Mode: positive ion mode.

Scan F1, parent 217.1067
55.0542; 0.046 C4H7+
69.0699; 0.090 C5H9+
83.0491; 0.219 C5H7O+
85.0644; 0.042 C5H9O+
89.0593; 0.044 C4H9O2+
101.0597; 0.126 C5H9O2+
111.0440; 0.543 C6H7O2+
155.0701; 1.000 C8H11O3+
156.0733; 0.058
157.9654; 0.042
173.0807; 0.833 C8H13O4+
199.0968; 0.085 C10H15O4+
217.1062; 0.608 C10H17O5+ precursor
Interpretation: The ion is C10H17O5+. Confidence 0.99. Elutes at 524 s.

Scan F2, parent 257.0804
91.0540; 0.047 C7H7+
95.0489; 0.199 C6H7O+
107.0489; 0.536 C7H7O+
119.0489; 0.896 C8H7O+
123.0438; 1.000 C7H7O2+
124.0475; 0.056
135.0438; 0.399 C8H7O2+
147.0437; 0.118 C9H7O2+
163.0384; 0.045 C9H7O3+
211.0757; 0.057 C14H11O2+
229.0856; 0.179 C14H13O3+
239.0699; 0.100 C15H11O3+
Interpretation: C15H13O4+; most likely C15H12O4 as [M+H]+. No structure assigned. Confidence 0.99. Elutes at 525 s.

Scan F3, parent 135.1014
73.0647; 1.000 C4H9O+
74.0681; 0.049
89.0596; 0.255 C4H9O2+
Interpretation: The ion is C6H15O3+. Confidence 1.00. Elutes at 526 s.

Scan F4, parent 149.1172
59.0493; 0.546 C3H7O+
65.0384; 0.055 C5H5+
73.0647; 1.000 C4H9O+
89.9396; 0.086
93.0332; 0.058
96.0328; 0.054
104.0086; 0.113
105.0327; 0.075
121.0283; 0.344
122.0189; 0.085
130.9661; 0.132
131.0493; 0.041
132.0034; 0.230
Interpretation: C7H17O3+; most likely C7H16O3 as [M+H]+. No structure assigned. Likely class: Organooxygen compounds. Confidence 0.97. Elutes at 530 s.

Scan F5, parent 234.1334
83.0490; 0.101 C5H7O+
101.0596; 0.069 C5H9O2+
111.0440; 0.219 C6H7O2+
155.0700; 0.354 C8H11O3+
173.0807; 0.570 C8H13O4+
189.0208; 0.092
217.1067; 1.000 C10H17O5+
218.1108; 0.057
Interpretation: The ion is C10H20NO5+. Confidence 1.00. Elutes at 533 s.

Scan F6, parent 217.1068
69.0697; 0.090 C5H9+
83.0490; 0.223 C5H7O+
89.0593; 0.047 C4H9O2+
96.9604; 0.047
101.0594; 0.101 C5H9O2+
111.0438; 0.524 C6H7O2+
111.1163; 0.042 C8H15+
155.0699; 1.000 C8H11O3+
173.0805; 0.822 C8H13O4+
174.0843; 0.043
199.0960; 0.085 C10H15O4+
217.1063; 0.659 C10H17O5+ precursor
Interpretation: The ion is C10H17O5+. Confidence 0.99. Elutes at 535 s.

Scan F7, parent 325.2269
84.0807; 0.120 C5H10N+
86.0963; 1.000 C5H12N+
91.0541; 0.515 C7H7+ benzyl/tropylium
149.0235; 0.041
181.0489; 0.050
233.1642; 0.560 C14H21N2O+
325.2273; 0.062 C21H29N2O+ precursor
Interpretation: [M]+ of C21H29N2O: Denatonium, CC[N+](CC)(CC(=O)Nc1c(C)cccc1C)Cc1ccccc1. Likely class: Carboxylic acids and derivatives. Confidence 0.90. Elutes at 538 s.
Ranked candidates for C21H29N2O [M]+: Denatonium, CC[N+](CC)(CC(=O)Nc1c(C)cccc1C)Cc1ccccc1, p=90%; none of these, p=10%

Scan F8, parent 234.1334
83.0488; 0.082 C5H7O+
101.0595; 0.070 C5H9O2+
111.0438; 0.232 C6H7O2+
155.0700; 0.362 C8H11O3+
173.0806; 0.572 C8H13O4+
189.0207; 0.068
199.0967; 0.074 C10H15O4+
217.1066; 1.000 C10H17O5+
218.1105; 0.074
Interpretation: The ion is C10H20NO5+. Confidence 1.00. Elutes at 544 s.

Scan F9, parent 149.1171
59.0493; 0.598 C3H7O+
65.0384; 0.057 C5H5+
73.0647; 1.000 C4H9O+
74.0679; 0.040
87.0276; 0.064
89.9395; 0.060
96.0330; 0.114
104.0083; 0.068
105.0324; 0.081
105.0390; 0.040
121.0281; 0.353
122.0187; 0.043
130.9662; 0.062
132.0032; 0.185
Interpretation: C7H17O3+; most likely C7H16O3 as [M+H]+. No structure assigned. Confidence 0.95. Elutes at 545 s.
Ranked candidates for C7H16O3 [M+H]+: 1-(1-methoxypropan-2-yloxy)propan-2-ol, COCC(C)OCC(C)O, p=8%; 2-(2-methoxypropoxy)propan-1-ol, COC(C)COC(C)CO, p=3%; 1-(2-methoxypropoxy)propan-2-ol, COC(C)COCC(C)O, p=3%; none of these, p=86%

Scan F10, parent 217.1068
55.0543; 0.053 C4H7+
69.0697; 0.058 C5H9+
83.0490; 0.212 C5H7O+
89.0593; 0.051 C4H9O2+
101.0596; 0.116 C5H9O2+
111.0439; 0.543 C6H7O2+
155.0699; 1.000 C8H11O3+
156.0734; 0.046
173.0805; 0.785 C8H13O4+
174.0841; 0.057
199.0960; 0.066 C10H15O4+
217.1061; 0.623 C10H17O5+ precursor
Interpretation: The ion is C10H17O5+. Confidence 0.99. Elutes at 545 s.

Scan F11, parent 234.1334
83.0488; 0.044 C5H7O+
101.0596; 0.078 C5H9O2+
111.0440; 0.233 C6H7O2+
155.0700; 0.399 C8H11O3+
173.0805; 0.526 C8H13O4+
189.0208; 0.098
193.1310; 0.066
199.0963; 0.074 C10H15O4+
217.1067; 1.000 C10H17O5+
218.1108; 0.079
Interpretation: The ion is C10H20NO5+. Confidence 1.00. Elutes at 554 s.

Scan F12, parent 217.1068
55.0543; 0.050 C4H7+
69.0696; 0.065 C5H9+
83.0490; 0.232 C5H7O+
89.0593; 0.053 C4H9O2+
101.0596; 0.097 C5H9O2+
111.0439; 0.509 C6H7O2+
155.0700; 1.000 C8H11O3+
156.0733; 0.057
157.9658; 0.053
164.0539; 0.059
173.0592; 0.055
173.0806; 0.815 C8H13O4+
199.0961; 0.097 C10H15O4+
217.1063; 0.640 C10H17O5+ precursor
Interpretation: The ion is C10H17O5+. Confidence 0.99. Elutes at 556 s.

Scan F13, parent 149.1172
59.0493; 0.561 C3H7O+
65.0385; 0.045 C5H5+
73.0647; 1.000 C4H9O+
82.0172; 0.043
87.0278; 0.080
93.0332; 0.043
96.0330; 0.159
104.0085; 0.045
105.0323; 0.077
105.0385; 0.065
121.0283; 0.332
122.0192; 0.042
130.9663; 0.049
132.0033; 0.123
Interpretation: C7H17O3+; most likely C7H16O3 as [M+H]+. No structure assigned. Likely class: Organooxygen compounds. Confidence 0.95. Elutes at 556 s.
Ranked candidates for C7H16O3 [M+H]+: 1-(1-methoxypropan-2-yloxy)propan-2-ol, COCC(C)OCC(C)O, p=8%; 2-(2-methoxypropoxy)propan-1-ol, COC(C)COC(C)CO, p=3%; 1-(2-methoxypropoxy)propan-2-ol, COC(C)COCC(C)O, p=3%; none of these, p=86%

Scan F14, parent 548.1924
107.0490; 1.000 C7H7O+
123.0438; 0.156 C7H7O2+
215.0696; 0.214 C13H11O3+
241.0494; 0.398 C14H9O4+
255.0653; 0.149 C15H11O4+
259.0581; 0.221
267.0637; 0.057 C16H11O4+
271.0591; 0.233 C15H11O5+
283.0595; 0.409 C16H11O5+
331.0981; 0.067
359.0902; 0.193 C22H15O5+
361.1083; 0.041
413.0935; 0.049
Interpretation: C30H30NO9+; most likely C30H26O9 as [M+NH4]+. No structure assigned. Confidence 0.97. Elutes at 557 s.

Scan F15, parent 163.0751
55.0543; 0.231 C4H7+
57.0702; 0.417
73.0647; 0.060
82.0135; 0.185
83.0850; 0.068
84.9595; 0.154
89.0596; 0.552
105.0334; 1.000 C7H5O+
106.0366; 0.053
117.0699; 0.080 C9H9+
121.0646; 0.071 C8H9O+
121.9576; 0.055
145.0647; 0.176 C10H9O+
163.0751; 0.626 C10H11O2+ precursor
Interpretation: The ion is C10H11O2+. Confidence 1.00. Elutes at 558 s.

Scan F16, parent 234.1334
83.0491; 0.058 C5H7O+
100.1120; 0.080
111.0439; 0.213 C6H7O2+
155.0702; 0.343 C8H11O3+
173.0806; 0.562 C8H13O4+
189.0210; 0.071
199.0962; 0.092 C10H15O4+
217.1068; 1.000 C10H17O5+
Interpretation: The ion is C10H20NO5+. Confidence 1.00. Elutes at 565 s.

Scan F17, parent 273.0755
199.0751; 1.000 C13H11O2+
227.0698; 0.968 C14H11O3+
228.0738; 0.085
255.0653; 0.235 C15H11O4+
Interpretation: C15H13O5+; most likely C15H12O5 as [M+H]+. No structure assigned. Confidence 1.00. Elutes at 565 s.
Ranked candidates for C15H12O5 [M+H]+: Garbanzol, O=C1c2ccc(O)cc2OC(c2ccc(O)cc2)C1O, p=48%; 2,7,4'-trihydroxyisoflavanone, O=C1c2ccc(O)cc2OC(O)C1c1ccc(O)cc1, p=4%; none of these, p=48%

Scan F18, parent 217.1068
55.0543; 0.051 C4H7+
69.0696; 0.076 C5H9+
83.0490; 0.215 C5H7O+
101.0599; 0.118 C5H9O2+
104.0705; 0.045
111.0440; 0.567 C6H7O2+
155.0702; 1.000 C8H11O3+
173.0808; 0.830 C8H13O4+
199.0965; 0.063 C10H15O4+
217.1063; 0.658 C10H17O5+ precursor
Interpretation: The ion is C10H17O5+. Confidence 0.99. Possibly an in-source product of F16. Elutes at 566 s.

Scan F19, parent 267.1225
64.0657; 0.056
98.9839; 0.310
159.0797; 0.110 C11H11O+
161.0961; 0.064 C11H13O+
161.8414; 0.052
189.0910; 0.088 C12H13O2+
204.0782; 0.081
249.1117; 1.000 C14H17O4+
250.1155; 0.101
Interpretation: C14H19O5+; most likely C14H18O5 as [M+H]+. No structure assigned. Confidence 0.96. Elutes at 569 s.

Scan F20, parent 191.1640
57.0701; 0.206 C4H9+
59.0493; 1.000 C3H7O+
101.0596; 0.049 C5H9O2+
105.9544; 0.066
105.9628; 0.384
108.9041; 0.119
110.0086; 0.043
149.0233; 0.433
149.9306; 0.106
149.9525; 0.048
150.0265; 0.136
Interpretation: C10H23O3+; most likely C10H22O3 as [M+H]+. No structure assigned. Likely class: Organooxygen compounds. Confidence 0.93. Elutes at 576 s.
Ranked candidates for C10H22O3 [M+H]+: 1-(1-butoxypropan-2-yloxy)propan-2-ol, CCCCOCC(C)OCC(C)O, p=20%; 2-(2-butoxypropoxy)propan-1-ol, CCCCOC(C)COC(C)CO, p=4%; none of these, p=76%

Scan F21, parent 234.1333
83.0489; 0.048 C5H7O+
101.0597; 0.046 C5H9O2+
111.0439; 0.204 C6H7O2+
155.0700; 0.446 C8H11O3+
173.0806; 0.619 C8H13O4+
199.0970; 0.086 C10H15O4+
217.1067; 1.000 C10H17O5+
218.1111; 0.104
Interpretation: The ion is C10H20NO5+. Confidence 1.00. Elutes at 576 s.

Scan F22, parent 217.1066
69.0696; 0.074 C5H9+
83.0490; 0.224 C5H7O+
101.0594; 0.105 C5H9O2+
111.0439; 0.432 C6H7O2+
127.0751; 0.052 C7H11O2+
155.0700; 1.000 C8H11O3+
156.0740; 0.048
173.0807; 0.735 C8H13O4+
199.0963; 0.076 C10H15O4+
217.1062; 0.663 C10H17O5+ precursor
Interpretation: The ion is C10H17O5+. Confidence 0.99. Elutes at 577 s.

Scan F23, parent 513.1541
95.0489; 0.120 C6H7O+
107.0490; 1.000 C7H7O+
119.0490; 0.148 C8H7O+
123.0438; 0.506 C7H7O2+
147.0437; 0.089 C9H7O2+
215.0696; 0.093 C13H11O3+
239.0698; 0.171 C15H11O3+
255.0644; 0.219 C15H11O4+
267.0657; 0.074 C16H11O4+
295.0606; 0.080 C17H11O5+
331.0960; 0.041 C21H15O4+
349.1057; 0.294 C21H17O5+
361.1065; 0.061 C22H17O5+
377.0997; 0.148
Interpretation: C30H25O8+; most likely C30H24O8 as [M+H]+. No structure assigned. Confidence 0.96. Elutes at 578 s.

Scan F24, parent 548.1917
107.0490; 1.000 C7H7O+
119.0492; 0.141 C8H7O+
123.0438; 0.519 C7H7O2+
215.0698; 0.192 C13H11O3+
229.0854; 0.077 C14H13O3+
239.0690; 0.144 C15H11O3+
241.0492; 0.083 C14H9O4+
255.0634; 0.175
259.0596; 0.339 C14H11O5+
267.0637; 0.133 C16H11O4+
283.0599; 0.099 C16H11O5+
349.1052; 0.169 C21H17O5+
361.1048; 0.081
377.1010; 0.206 C22H17O6+
Interpretation: C30H30NO9+; most likely C30H26O9 as [M+NH4]+. No structure assigned. Confidence 0.95. Elutes at 580 s.

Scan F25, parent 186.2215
55.9344; 0.021
57.0701; 0.376 C4H9+
67.0541; 0.021
69.0445; 0.057
71.0854; 0.235 C5H11+
81.0697; 0.051
85.1009; 0.077 C6H13+
88.0750; 0.022
93.0696; 0.048
101.9643; 0.028
109.1013; 0.027
145.9293; 0.025
163.9402; 0.031
186.2214; 1.000 C12H28N+ precursor
Interpretation: The ion is C12H28N+. Likely class: Organonitrogen compounds. Confidence 1.00. Elutes at 580 s.

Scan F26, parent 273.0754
107.0493; 0.247 C7H7O+
135.0442; 0.044 C8H7O2+
137.0233; 0.785 C7H5O3+
151.0385; 0.059 C8H7O3+
163.0391; 0.063 C9H7O3+
199.0751; 1.000 C13H11O2+
200.0787; 0.058
227.0702; 0.442 C14H11O3+
255.0658; 0.053 C15H11O4+
273.0755; 0.060 C15H13O5+ precursor
Interpretation: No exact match. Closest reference: Dihydrorobinetin, O=C1c2ccc(O)cc2OC(c2cc(O)c(O)c(O)c2)C1O ([M+H]+ 305.0656), shifted by -31.9898 (-O2). So [M+H]+ of C15H12O5. Probably two oxygens fewer; the site is not known. The formula is firmer than the structure. Elutes at 586 s.

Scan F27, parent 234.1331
83.0487; 0.096 C5H7O+
101.0598; 0.041 C5H9O2+
111.0437; 0.239 C6H7O2+
155.0696; 0.374 C8H11O3+
173.0807; 0.515 C8H13O4+
199.0963; 0.049 C10H15O4+
217.1067; 1.000 C10H17O5+
Interpretation: The ion is C10H20NO5+. Confidence 1.00. Elutes at 586 s.

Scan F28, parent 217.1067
55.0544; 0.043 C4H7+
69.0698; 0.070 C5H9+
83.0489; 0.225 C5H7O+
101.0596; 0.086 C5H9O2+
111.0439; 0.499 C6H7O2+
155.0699; 1.000 C8H11O3+
156.0739; 0.066
173.0805; 0.836 C8H13O4+
199.0961; 0.105 C10H15O4+
217.1059; 0.706 C10H17O5+ precursor
Interpretation: The ion is C10H17O5+. Confidence 0.99. Elutes at 588 s.

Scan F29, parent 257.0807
95.0491; 0.217 C6H7O+
107.0491; 0.627 C7H7O+
119.0491; 0.874 C8H7O+
121.0286; 0.046 C7H5O2+
123.0440; 1.000 C7H7O2+
135.0437; 0.367 C8H7O2+
147.0441; 0.108 C9H7O2+
211.0748; 0.052 C14H11O2+
229.0857; 0.211 C14H13O3+
239.0700; 0.161 C15H11O3+
Interpretation: C15H13O4+; most likely C15H12O4 as [M+H]+. No structure assigned. Confidence 0.99. Elutes at 593 s.

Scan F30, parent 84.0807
56.0496; 0.507 C3H6N+
71.0642; 0.197
84.0806; 1.000 C5H10N+ precursor
Interpretation: The ion is C5H10N+. Confidence 0.99. Elutes at 595 s.
Ranked candidates for C5H9N [M+H]+: Pentanenitrile, CCCCC#N, p=16%; 2-Methylbutyronitrile, CCC(C)C#N, p=5%; 1-methyl-1-azaspiro[2.2]pentane, CN1CC12CC2, p=4%; none of these, p=75%

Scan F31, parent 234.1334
100.1119; 0.055
101.0593; 0.045 C5H9O2+
111.0438; 0.210 C6H7O2+
155.0699; 0.355 C8H11O3+
173.0807; 0.574 C8H13O4+
189.0210; 0.041
199.0960; 0.051 C10H15O4+
217.1065; 1.000 C10H17O5+
Interpretation: The ion is C10H20NO5+. Confidence 1.00. Elutes at 597 s.

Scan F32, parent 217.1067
55.0543; 0.064 C4H7+
69.0697; 0.067 C5H9+
81.0696; 0.060 C6H9+
83.0490; 0.234 C5H7O+
101.0594; 0.090 C5H9O2+
111.0439; 0.459 C6H7O2+
155.0701; 1.000 C8H11O3+
173.0806; 0.862 C8H13O4+
199.0963; 0.053 C10H15O4+
217.1057; 0.765 C10H17O5+ precursor
Interpretation: The ion is C10H17O5+. Confidence 0.93. May be an in-source fragment of F31. Elutes at 598 s.

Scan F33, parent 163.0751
55.0544; 0.100 C4H7+
57.0702; 0.163
82.0136; 0.049
89.0596; 0.242
105.0334; 1.000 C7H5O+
163.0748; 0.398 C10H11O2+ precursor
Interpretation: The ion is C10H11O2+. May be an in-source fragment. Confidence 1.00. Elutes at 602 s.

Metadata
Organisms in the study include: Aspergillaceae sp., Meruliaceae sp.
Instrument: Q Exactive Plus
Study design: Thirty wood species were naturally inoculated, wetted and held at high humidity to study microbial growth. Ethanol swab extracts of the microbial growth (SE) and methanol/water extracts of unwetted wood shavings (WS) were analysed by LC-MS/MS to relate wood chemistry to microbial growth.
Extract: ethanol swab extract
Method: reverse phase LC-MS/MS, Q Exactive Plus
Material: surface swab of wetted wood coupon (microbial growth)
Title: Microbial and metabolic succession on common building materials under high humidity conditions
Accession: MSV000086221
